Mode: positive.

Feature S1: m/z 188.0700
(115.052 79)
(118.069 71)
(136.952 42)
(142.063 38)
(144.045 48) <C9H6NO+ loss of C2H4O>
(144.081 155) <C10H10N+ loss of CO2>
(146.059 432) <C9H8NO+ loss of C2H2O>
(146.959 79)
(150.968 36)
(151.112 50)
(152.140 52)
(159.968 34)
(160.072 97)
(161.138 65)
(175.063 65)
(176.052 42)
(188.071 999) <C11H10NO2+ (precursor)>
Call: Ion formula C11H10NO2+; adduct and structure open. Confidence 0.99. RT = 75 s

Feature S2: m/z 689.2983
(109.062 61)
(121.099 75) <C9H13+>
(134.066 63)
(147.066 99)
(149.058 116) <C9H9O2+>
(160.122 77)
(167.068 116)
(177.043 57)
(205.120 547) <C13H17O2+>
(206.082 73)
(206.121 99)
(223.130 999) <C13H19O3+>
(224.134 164)
(224.159 71)
(258.022 63)
(309.131 140) <C16H21O6+>
(315.112 73)
(327.139 124) <C23H19O2+>
(332.114 73)
(346.093 59)
(668.332 79)
(687.336 136)
Call: Ion formula C32H49O16+; adduct and structure open. This ion alone may not settle the call. Confidence 0.95. RT = 112 s

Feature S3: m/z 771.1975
(85.031 25)
(97.030 22)
(103.038 55)
(127.036 105)
(145.046 31)
(163.059 42)
(186.079 21)
(201.063 27)
(207.057 27)
(257.041 27)
(271.071 20)
(285.025 25)
(289.094 34)
(301.069 26)
(303.049 999) <C15H11O7+>
(304.053 155)
(305.056 20)
(307.102 56) <C12H19O9+>
(609.148 127)
(610.151 34)
(611.149 22) <C23H31O19+ loss of C10H8O2>
(768.390 20)
Call: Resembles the [M+H]+ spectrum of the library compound (CC1OC(OCC2OC(Oc3c(-c4ccc(O)c(O)c4)oc4cc(OC5OC(CO)C(O)C(O)C5O)cc(O)c4c3=O)C(O)C(O)C2O)C(O)C(O)C1O, m/z 773.2135); the precursor differs by -H2. (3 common, 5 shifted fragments) That gives C33H38O21 ([M+H]+). The link is tentative. RT = 136 s

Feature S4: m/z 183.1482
(112.959 49)
(137.138 66)
(141.961 47)
(142.992 37)
(156.138 999) <C9H18NO+ loss of HCN>
(157.144 184)
(159.967 110)
Call: Ion C10H19N2O+, likely [M+H]+ of C10H18N2O; structure open. Confidence 0.98. RT = 175 s

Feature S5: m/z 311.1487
(79.055 122) <C6H7+>
(93.069 663) <C7H9+>
(107.083 187)
(117.092 143) <C6H13O2+ loss of C10H10O4>
(119.081 232)
(121.101 999) <C9H13+ loss of C7H10O6>
(121.150 104)
(122.105 369)
(123.119 119)
(127.038 158) <C6H7O3+ loss of C10H16O3>
(145.051 146)
(149.095 823) <C10H13O+ loss of C6H10O5>
(149.134 110)
(167.110 280)
(183.100 229) <C10H15O3+ loss of C6H8O3>
(186.112 95)
(191.038 95)
(246.126 104)
(258.131 98)
(293.138 366) <C16H21O5+ loss of H2O>
(309.126 113)
(311.148 223) <C16H23O6+ (precursor)>
Call: Ion formula C16H23O6+; adduct and structure open. Confidence 1.00. RT = 188 s

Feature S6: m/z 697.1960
(127.045 36)
(163.038 26)
(165.070 27)
(209.144 24)
(211.136 51)
(255.026 27)
(255.117 29)
(307.260 26)
(318.054 48)
(333.058 82) <C16H13O8+>
(343.051 123)
(358.068 26)
(361.054 136) <C17H13O9+>
(362.063 33)
(376.074 73)
(391.102 999) <C19H19O9+>
(392.108 243)
(397.265 28)
(502.548 27)
(619.168 25)
(639.391 29)
(697.205 58)
Call: Ion C31H37O18+, likely [M+H]+ of C31H36O18; structure open. Confidence 0.92. RT = 228 s.
Ranked candidates for C31H36O18 [M+H]+: COc1cc(-c2oc3c(OC)c(O)c(OC)c(OC)c3c(=O)c2OC2OC(COC(=O)CC(C)(O)CC(=O)O)C(O)C(O)C2O)ccc1O (0.26) | not listed (0.74)

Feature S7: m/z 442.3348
(83.085 31)
(99.080 72) <C6H11O+>
(109.093 34)
(117.089 613) <C6H13O2+>
(144.077 36)
(145.046 36)
(175.134 252)
(225.070 33)
(233.172 147) <C12H25O4+>
(237.042 53)
(251.181 66)
(276.142 31)
(291.210 133)
(294.908 33)
(307.175 35)
(309.233 42)
(371.160 42)
(406.120 42)
(425.311 999) <C21H45O8+ loss of NH3>
(426.317 166)
(427.307 44)
(428.112 34)
Call: Ion formula C21H48NO8+; adduct and structure open. Confidence 0.98. RT = 256 s

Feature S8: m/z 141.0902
(79.039 42)
(79.051 33)
(81.040 33)
(81.071 700) <C6H9+ loss of C2H4O2>
(82.074 78)
(85.064 81) <C5H9O+ loss of C3H4O>
(109.065 507) <C7H9O+ loss of CH4O>
(109.095 66)
(128.090 60)
(141.089 999) <C8H13O2+ (precursor)>
Call: Ion formula C8H13O2+; adduct and structure open. Confidence 1.00. RT = 273 s

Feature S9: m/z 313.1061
(138.031 38)
(149.058 31) <C9H9O2+ loss of C9H8O3>
(169.066 27)
(183.099 51)
(195.185 31)
(227.067 34) <C14H11O3+ loss of C4H6O2>
(240.046 39)
(240.074 27)
(247.992 37)
(250.953 31)
(255.029 31)
(266.947 28)
(267.003 28)
(268.059 25)
(269.077 99)
(270.014 50)
(270.083 69)
(276.230 39)
(288.116 29)
(297.071 31)
(298.081 314)
(313.107 999) <C18H17O5+ (precursor)>
Call: Ion C18H17O5+, likely [M+H]+ of C18H16O5; structure open. Confidence 0.93. RT = 312 s.
Ranked candidates for C18H16O5 [M+H]+: 2-(4-hydroxyphenyl)-3,7-dimethoxy-5-methylchromen-4-one, COc1cc(C)c2c(=O)c(OC)c(-c3ccc(O)cc3)oc2c1 (0.11) | 8-Demethyleucalyptin, COc1ccc(-c2cc(=O)c3c(O)c(C)c(OC)cc3o2)cc1 (0.09) | not listed (0.80)

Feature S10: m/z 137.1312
(81.069 434) <C6H9+ loss of C4H8>
(95.086 717) <C7H11+ loss of C3H6>
(100.954 164)
(115.959 67)
(137.132 999) <C10H17+ (precursor)>
Call: Ion formula C10H17+; adduct and structure open. Confidence 0.95. RT = 314 s

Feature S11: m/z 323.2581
(81.034 104) <C5H5O+>
(105.070 114) <C8H9+>
(107.085 295) <C8H11+>
(109.063 127) <C7H9O+>
(131.084 91) <C10H11+ loss of C10H24O3>
(135.111 118)
(136.116 123)
(141.092 104)
(161.126 104)
(167.099 123)
(175.145 118)
(177.139 123)
(179.141 613) <C12H19O+ loss of C8H16O2>
(180.143 227)
(181.035 123)
(193.115 118)
(224.126 132)
(251.064 159)
(277.216 999) <C18H29O2+ loss of C2H6O>
(303.196 127)
(321.177 132)
(323.257 223) <C20H35O3+ (precursor)>
Call: Ion C20H35O3+, likely [M+H]+ of C20H34O3; structure open. Likely class: Fatty Acyls. Confidence 0.92. RT = 570 s

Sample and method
Organism: Citrus sinensis
Mass spectrometer: maXis 4G
Material: leaf
Extract: ethanol (100%)
Project: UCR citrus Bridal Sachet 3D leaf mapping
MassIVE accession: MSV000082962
